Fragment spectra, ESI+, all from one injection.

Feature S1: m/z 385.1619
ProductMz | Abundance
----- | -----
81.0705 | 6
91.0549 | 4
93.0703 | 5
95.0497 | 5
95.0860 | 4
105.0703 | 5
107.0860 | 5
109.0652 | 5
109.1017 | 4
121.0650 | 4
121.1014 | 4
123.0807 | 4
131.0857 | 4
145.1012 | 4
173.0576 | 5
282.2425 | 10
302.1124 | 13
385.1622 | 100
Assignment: Likely formula C20H26O6 ([M+Na]+, ion C20H26NaO6+). Retention time: 7.4 min.

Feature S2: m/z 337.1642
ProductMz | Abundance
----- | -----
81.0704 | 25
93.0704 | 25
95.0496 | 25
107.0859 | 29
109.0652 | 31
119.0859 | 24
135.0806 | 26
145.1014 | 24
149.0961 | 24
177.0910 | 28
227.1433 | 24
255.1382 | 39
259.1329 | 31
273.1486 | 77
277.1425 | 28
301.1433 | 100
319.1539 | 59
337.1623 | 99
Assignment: Not annotated. Retention time: 6.8 min.

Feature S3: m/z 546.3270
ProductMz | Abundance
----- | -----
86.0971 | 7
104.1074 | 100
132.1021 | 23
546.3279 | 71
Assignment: Best formula C27H47NO10 as [M+H]+; not identified further. Retention time: 7.0 min.

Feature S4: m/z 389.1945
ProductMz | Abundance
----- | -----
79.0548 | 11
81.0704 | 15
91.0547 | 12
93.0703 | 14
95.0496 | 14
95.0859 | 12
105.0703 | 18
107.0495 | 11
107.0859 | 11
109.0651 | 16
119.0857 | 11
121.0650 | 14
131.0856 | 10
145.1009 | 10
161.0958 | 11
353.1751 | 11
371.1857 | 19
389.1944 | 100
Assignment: Best ion formula, uncertain: C22H29O6+. Retention time: 7.0 min.

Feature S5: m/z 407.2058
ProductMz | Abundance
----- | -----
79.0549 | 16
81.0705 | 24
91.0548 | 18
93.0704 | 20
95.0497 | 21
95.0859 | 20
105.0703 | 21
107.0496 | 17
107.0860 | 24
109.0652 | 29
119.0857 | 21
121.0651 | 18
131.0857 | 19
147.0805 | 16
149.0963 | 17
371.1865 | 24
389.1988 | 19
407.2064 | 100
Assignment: Likely formula C22H30O7 ([M+H]+, ion C22H31O7+). Retention time: 7.0 min.

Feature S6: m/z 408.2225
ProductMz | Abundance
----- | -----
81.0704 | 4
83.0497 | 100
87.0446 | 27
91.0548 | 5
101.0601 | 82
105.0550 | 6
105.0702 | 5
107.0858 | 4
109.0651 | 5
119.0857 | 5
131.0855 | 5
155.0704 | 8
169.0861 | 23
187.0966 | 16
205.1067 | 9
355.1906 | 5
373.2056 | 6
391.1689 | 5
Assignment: Likely formula C18H30O9 ([M+NH4]+, ion C18H34NO9+). Retention time: 7.5 min.

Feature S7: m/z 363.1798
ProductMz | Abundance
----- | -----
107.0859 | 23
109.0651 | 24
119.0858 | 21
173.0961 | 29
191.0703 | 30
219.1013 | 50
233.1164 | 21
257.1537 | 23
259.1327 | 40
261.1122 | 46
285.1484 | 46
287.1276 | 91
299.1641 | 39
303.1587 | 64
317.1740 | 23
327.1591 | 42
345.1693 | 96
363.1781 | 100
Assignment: No confident match or formula. Retention time: 7.3 min.

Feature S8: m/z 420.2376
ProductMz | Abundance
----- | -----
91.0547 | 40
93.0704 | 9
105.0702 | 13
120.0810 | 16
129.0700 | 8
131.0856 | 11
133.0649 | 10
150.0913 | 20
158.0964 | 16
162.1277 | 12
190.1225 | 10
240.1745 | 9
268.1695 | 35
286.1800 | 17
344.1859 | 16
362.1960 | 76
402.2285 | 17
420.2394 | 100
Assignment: Likely formula C23H33NO6 ([M+H]+, ion C23H34NO6+). Retention time: 7.2 min.

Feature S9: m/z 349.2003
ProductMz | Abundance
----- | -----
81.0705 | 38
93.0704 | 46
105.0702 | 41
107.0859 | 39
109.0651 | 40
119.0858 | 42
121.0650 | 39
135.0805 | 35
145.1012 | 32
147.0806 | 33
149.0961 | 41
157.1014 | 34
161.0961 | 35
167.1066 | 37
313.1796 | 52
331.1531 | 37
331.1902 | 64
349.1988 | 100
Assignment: No annotation. Retention time: 6.9 min.

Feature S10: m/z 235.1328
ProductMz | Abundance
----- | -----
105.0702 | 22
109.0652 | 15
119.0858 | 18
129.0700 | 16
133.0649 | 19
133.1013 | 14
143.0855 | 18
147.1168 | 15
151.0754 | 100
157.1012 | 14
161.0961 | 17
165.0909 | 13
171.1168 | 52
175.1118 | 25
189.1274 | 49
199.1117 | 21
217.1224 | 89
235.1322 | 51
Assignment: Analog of Terrecyclic Acid (C=C1C(=O)CC2C3CCC(C(=O)O)C12CC3(C)C); mass difference -14.0157, -CH2. Formula C14H18O3, [M+H]+. Probably one CH2 fewer (demethylated form or lower homolog); the site is not known. The link is tentative. Retention time: 7.4 min.

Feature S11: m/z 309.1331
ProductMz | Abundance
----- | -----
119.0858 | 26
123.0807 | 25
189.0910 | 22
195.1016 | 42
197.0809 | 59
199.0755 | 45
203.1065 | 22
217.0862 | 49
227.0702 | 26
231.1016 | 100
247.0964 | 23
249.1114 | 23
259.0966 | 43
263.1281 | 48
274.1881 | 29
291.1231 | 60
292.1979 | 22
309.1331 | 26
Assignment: The ion is C16H21O6+. Retention time: 7.2 min.

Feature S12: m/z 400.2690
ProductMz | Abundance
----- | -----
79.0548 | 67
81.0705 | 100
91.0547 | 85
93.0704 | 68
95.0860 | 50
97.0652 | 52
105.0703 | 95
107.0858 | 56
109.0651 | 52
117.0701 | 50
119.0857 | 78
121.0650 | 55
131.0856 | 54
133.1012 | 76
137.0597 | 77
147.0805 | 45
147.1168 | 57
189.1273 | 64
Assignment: Likely formula C21H34O6 ([M+NH4]+, ion C21H38NO6+). Retention time: 7.8 min.

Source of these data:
Source given for the study: environmental samples
Mass spectrometer: Q Exactive
Material: seawater dissolved organic matter
Method: IODA acquisition, positive mode
Dataset: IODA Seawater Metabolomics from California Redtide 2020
